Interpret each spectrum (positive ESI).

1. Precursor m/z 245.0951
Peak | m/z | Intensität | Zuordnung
1 | 125.071 | 22 | C6H9N2O+
2 | 153.103 | 6 | C8H13N2O+
3 | 181.098 | 100 | C9H13N2O2+
4 | 182.101 | 12 | 
Interpretation: C10H17N2O3S+; most likely C10H16N2O3S as [M+H]+. No structure assigned. Likely class: Carboxylic acids and derivatives. (p = 1.00). tR 2.6 min.
Possible structures for C10H16N2O3S [M+H]+ (probability): Cyclo(L-Pro-OMet), C[S+]([O-])CCC1NC(=O)C2CCCN2C1=O (37%); other (63%)

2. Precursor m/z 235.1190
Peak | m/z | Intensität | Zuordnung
1 | 70.065 | 22 | C4H8N+
2 | 82.053 | 8 | 
3 | 110.072 | 78 | C5H8N3+
4 | 111.075 | 5 | 
5 | 115.956 | 6 | 
6 | 129.972 | 5 | 
7 | 131.002 | 5 | 
8 | 155.082 | 4 | C7H11N2O2+
9 | 162.103 | 12 | C9H12N3+
10 | 166.061 | 6 | C7H8N3O2+
11 | 181.099 | 4 | 
12 | 207.125 | 13 | C10H15N4O+
13 | 217.109 | 11 | C11H13N4O+
14 | 235.120 | 100 | C11H15N4O2+ (precursor)
Interpretation: Ion formula C11H15N4O2+; adduct and structure open. Likely class: Carboxylic acids and derivatives. (p = 1.00). tR 2.5 min.

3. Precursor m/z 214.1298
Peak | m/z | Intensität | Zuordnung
1 | 70.065 | 3 | 
2 | 84.960 | 50 | 
3 | 85.040 | 17 | C3H5N2O+
4 | 98.060 | 18 | C5H8NO+
5 | 113.035 | 6 | C4H5N2O2+
6 | 125.987 | 4 | 
7 | 127.087 | 39 | C6H11N2O+
8 | 155.082 | 100 | C7H11N2O2+
9 | 156.083 | 4 | 
10 | 187.123 | 5 | 
11 | 194.078 | 5 | 
12 | 197.103 | 9 | C8H13N4O2+
13 | 212.089 | 14 | 
14 | 214.130 | 29 | C8H16N5O2+ (precursor)
Interpretation: C8H16N5O2+; most likely C8H15N5O2 as [M+H]+. No structure assigned. (p = 0.94). tR 2.3 min.
Possible structures for C8H15N5O2 [M+H]+ (probability): 2-[3-[(2S)-3,6-dioxopiperazin-2-yl]propyl]guanidine, NC(N)=NCCCC1NC(=O)CNC1=O (46%); other (54%)

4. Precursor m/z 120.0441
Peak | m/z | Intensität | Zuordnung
1 | 65.038 | 73 | C5H5+
2 | 72.080 | 4 | 
3 | 78.985 | 51 | 
4 | 92.050 | 100 | C6H6N+
5 | 96.996 | 17 | 
6 | 120.045 | 13 | C7H6NO+ (precursor)
Interpretation: Ion formula C7H6NO+; adduct and structure open. (p = 1.00). tR 0.7 min.

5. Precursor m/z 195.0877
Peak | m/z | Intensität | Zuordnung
1 | 70.066 | 22 | C4H8N+
2 | 82.052 | 34 | 
3 | 96.045 | 17 | C5H6NO+
4 | 96.056 | 46 | C4H6N3+
5 | 98.060 | 20 | C5H8NO+
6 | 100.040 | 75 | C4H6NO2+
7 | 110.010 | 21 | 
8 | 110.072 | 100 | C5H8N3+
9 | 122.071 | 66 | C6H8N3+
10 | 128.020 | 18 | 
11 | 132.055 | 34 | C7H6N3+
12 | 150.067 | 28 | C7H8N3O+
13 | 177.078 | 41 | C8H9N4O+
14 | 178.062 | 23 | C8H8N3O2+
Interpretation: C8H11N4O2+; most likely C8H10N4O2 as [M+H]+. No structure assigned. (p = 0.73). tR 2.3 min.

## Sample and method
Organism: Pseudomonas aurantiaca
Instrument: maXis
Preparation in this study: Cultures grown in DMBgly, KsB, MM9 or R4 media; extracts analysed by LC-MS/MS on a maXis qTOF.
Strain: PB-St2
Medium: KsB
Title: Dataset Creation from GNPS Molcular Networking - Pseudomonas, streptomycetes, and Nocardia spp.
Keywords: paired omics, Pseudomonas, Nocardia, Streptomycetes
MassIVE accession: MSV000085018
